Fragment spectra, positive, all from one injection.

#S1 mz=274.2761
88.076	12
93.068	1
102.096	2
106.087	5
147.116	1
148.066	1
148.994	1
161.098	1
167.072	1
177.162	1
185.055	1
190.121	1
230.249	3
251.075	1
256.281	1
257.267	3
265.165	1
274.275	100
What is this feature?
The ion is C16H36NO2+. (p = 0.91). RT = 3.9 min.
Chance of each structure: Palmitic acid, CCCCCCCCCCCCCCCC(=O)O as [M+NH4]+ 30% | Methyl pentadecanoate, CCCCCCCCCCCCCCC(=O)OC as [M+NH4]+ 4% | Lauryldiethanolamine, CCCCCCCCCCCCN(CCO)CCO as [M+H]+ 3% | something else 63%
Peaks: m/z 88.076 C4H10NO+ | m/z 106.087 C4H12NO2+ | m/z 230.249 C14H32NO+ | m/z 274.275 precursor

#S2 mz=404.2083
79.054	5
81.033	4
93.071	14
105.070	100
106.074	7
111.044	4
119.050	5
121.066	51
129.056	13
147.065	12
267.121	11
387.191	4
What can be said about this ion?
C22H30NO6+; most likely C22H26O6 as [M+NH4]+. No structure assigned. (p = 0.93). RT = 4.0 min.
Chance of each structure for C22H26O6 [M+NH4]+: Cc1ccc(C2OC3COC(c4ccc(C)cc4)OC3C(C(O)CO)O2)cc1 47% | Cc1ccc(C2OCC(C(O)C(O)C3COC(c4ccc(C)cc4)O3)O2)cc1 9% | Cc1ccccc1C1OC2COC(c3ccccc3C)OC2C(C(O)CO)O1 4% | Cc1ccc(C2OCC(C3OC(c4ccc(C)cc4)OC3C(O)CO)O2)cc1 3% | something else 37%
Peaks: m/z 79.054 C6H7+ | m/z 93.071 C7H9+ | m/z 105.070 C8H9+ | m/z 111.044 C6H7O2+ | m/z 119.050 C8H7O+ | m/z 121.066 C8H9O+ | m/z 129.056 C6H9O3+ | m/z 147.065 C6H11O4+

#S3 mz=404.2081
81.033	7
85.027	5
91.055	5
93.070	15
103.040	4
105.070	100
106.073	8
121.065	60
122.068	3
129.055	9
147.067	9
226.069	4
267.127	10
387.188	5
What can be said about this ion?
C22H30NO6+; most likely C22H26O6 as [M+NH4]+. No structure assigned. (p = 0.93). RT = 4.0 min.
Chance of each structure for C22H26O6 [M+NH4]+: Cc1ccc(C2OC3COC(c4ccc(C)cc4)OC3C(C(O)CO)O2)cc1 47% | Cc1ccc(C2OCC(C(O)C(O)C3COC(c4ccc(C)cc4)O3)O2)cc1 9% | Cc1ccccc1C1OC2COC(c3ccccc3C)OC2C(C(O)CO)O1 4% | Cc1ccc(C2OCC(C3OC(c4ccc(C)cc4)OC3C(O)CO)O2)cc1 3% | something else 37%
Peaks: m/z 81.033 C5H5O+ | m/z 91.055 C7H7+ | m/z 93.070 C7H9+ | m/z 105.070 C8H9+ | m/z 121.065 C8H9O+ | m/z 129.055 C6H9O3+ | m/z 267.127 C17H17NO2+•

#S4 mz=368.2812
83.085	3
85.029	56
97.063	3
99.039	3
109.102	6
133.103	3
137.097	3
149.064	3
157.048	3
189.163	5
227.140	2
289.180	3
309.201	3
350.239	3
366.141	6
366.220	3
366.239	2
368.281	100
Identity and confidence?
The ion is C21H38NO4+. Likely class: Fatty Acyls. (p = 0.99). RT = 4.1 min.
Peaks: m/z 85.029 C4H5O2+ | m/z 109.102 C8H13+ | m/z 137.097 C9H13O+ | m/z 368.281 precursor

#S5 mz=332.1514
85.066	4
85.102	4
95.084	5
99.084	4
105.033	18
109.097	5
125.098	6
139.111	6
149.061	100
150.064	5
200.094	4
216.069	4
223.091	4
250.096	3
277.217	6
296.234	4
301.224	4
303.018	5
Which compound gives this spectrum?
The ion is C18H22NO5+. (p = 0.90). RT = 4.1 min.
Peaks: m/z 85.102 C6H13+ | m/z 105.033 C7H5O+ | m/z 125.098 C8H13O+ | m/z 149.061 C9H9O2+

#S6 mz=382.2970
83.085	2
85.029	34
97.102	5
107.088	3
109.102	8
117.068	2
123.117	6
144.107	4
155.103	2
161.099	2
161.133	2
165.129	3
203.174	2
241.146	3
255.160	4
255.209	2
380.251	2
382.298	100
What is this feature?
The ion is C22H40NO4+. (p = 1.00). RT = 4.2 min.
Peaks: m/z 85.029 C4H5O2+ | m/z 97.102 C7H13+ | m/z 109.102 C8H13+ | m/z 123.117 C9H15+ | m/z 161.133 C12H17+ | m/z 165.129 C11H17O+ | m/z 255.160 C14H23O4+ | m/z 382.298 precursor

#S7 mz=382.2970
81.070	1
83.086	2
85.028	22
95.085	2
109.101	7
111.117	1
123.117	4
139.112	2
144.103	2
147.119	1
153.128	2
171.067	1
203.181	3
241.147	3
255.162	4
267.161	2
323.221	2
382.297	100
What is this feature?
Lipid: CAR 15:2 (C22H39NO4, [M+H]+). RT = 4.2 min.
Peaks: m/z 81.070 C6H9+ | m/z 83.086 C6H11+ | m/z 85.028 C4H5O2+ | m/z 109.101 C8H13+ | m/z 111.117 C8H15+ | m/z 123.117 C9H15+ | m/z 139.112 C9H15O+ | m/z 144.103 C7H14NO2+ | m/z 153.128 C10H17O+ | m/z 171.067 C8H11O4+ | m/z 203.181 C15H23+ | m/z 267.161 C15H23O4+ | m/z 323.221 C19H31O4+ | m/z 382.297 precursor

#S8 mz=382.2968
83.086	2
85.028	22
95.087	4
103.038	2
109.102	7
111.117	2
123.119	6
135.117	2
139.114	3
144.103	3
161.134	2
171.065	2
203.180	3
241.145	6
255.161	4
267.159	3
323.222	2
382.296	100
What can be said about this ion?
acylcarnitine; CAR 15:2; C22H39NO4; [M+H]+. RT = 4.2 min.
Peaks: m/z 83.086 C6H11+ | m/z 85.028 C4H5O2+ | m/z 95.087 C7H11+ | m/z 109.102 C8H13+ | m/z 111.117 C8H15+ | m/z 135.117 C10H15+ | m/z 144.103 C7H14NO2+ | m/z 171.065 C8H11O4+ | m/z 203.180 C15H23+ | m/z 241.145 C13H21O4+ | m/z 255.161 C14H23O4+ | m/z 267.159 C15H23O4+ | m/z 323.222 C19H31O4+ | m/z 382.296 precursor

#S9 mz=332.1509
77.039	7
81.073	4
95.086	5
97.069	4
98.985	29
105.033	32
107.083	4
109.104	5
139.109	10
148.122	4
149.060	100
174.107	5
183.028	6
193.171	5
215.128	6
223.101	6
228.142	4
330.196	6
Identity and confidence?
The ion is C18H22NO5+. (p = 0.97). RT = 4.2 min.
Peaks: m/z 77.039 C6H5+ | m/z 95.086 C7H11+ | m/z 105.033 C7H5O+ | m/z 149.060 C9H9O2+

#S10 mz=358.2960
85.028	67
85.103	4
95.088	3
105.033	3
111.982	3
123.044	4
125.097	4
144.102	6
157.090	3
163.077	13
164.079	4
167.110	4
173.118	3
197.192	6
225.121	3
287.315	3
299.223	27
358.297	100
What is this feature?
Fragments are those of a acylcarnitine. Mass fits CAR 13:0, C20H39NO4, as [M+H]+. Branching and the place of the chain on the backbone are not determined. RT = 4.3 min.
Peaks: m/z 85.028 C4H5O2+ | m/z 105.033 C7H5O+ | m/z 123.044 C7H7O2+ | m/z 125.097 C8H13O+ | m/z 197.192 C13H25O+ | m/z 299.223 C17H31O4+ | m/z 358.297 precursor

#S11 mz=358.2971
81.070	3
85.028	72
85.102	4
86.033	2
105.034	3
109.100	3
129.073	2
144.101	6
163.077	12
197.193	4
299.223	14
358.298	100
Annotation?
The ion is C20H40NO4+. Likely class: Fatty Acyls. (p = 0.99). RT = 4.3 min.
Peaks: m/z 81.070 C6H9+ | m/z 85.028 C4H5O2+ | m/z 85.102 C6H13+ | m/z 105.034 C7H5O+ | m/z 163.077 C10H11O2+ | m/z 299.223 C17H31O4+ | m/z 358.298 precursor

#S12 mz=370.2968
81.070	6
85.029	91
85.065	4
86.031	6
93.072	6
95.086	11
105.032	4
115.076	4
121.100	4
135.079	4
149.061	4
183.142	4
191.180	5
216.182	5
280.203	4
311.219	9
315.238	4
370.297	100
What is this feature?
The ion is C21H40NO4+. (p = 0.99). RT = 4.4 min.
Peaks: m/z 81.070 C6H9+ | m/z 85.029 C4H5O2+ | m/z 85.065 C5H9O+ | m/z 95.086 C7H11+ | m/z 115.076 C6H11O2+ | m/z 191.180 C14H23+ | m/z 370.297 precursor

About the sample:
Organism or sample type: Homo sapiens
MS platform: maXis
Run details: material: stool; treatment: antibiotic use: <1 week; clinical group: rotavirus vaccine non-responder; extract: 90% ethanol; cesarean delivery: No
Title: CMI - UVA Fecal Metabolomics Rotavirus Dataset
Keywords: CMI, GNPS, Fecal, Metabolomics
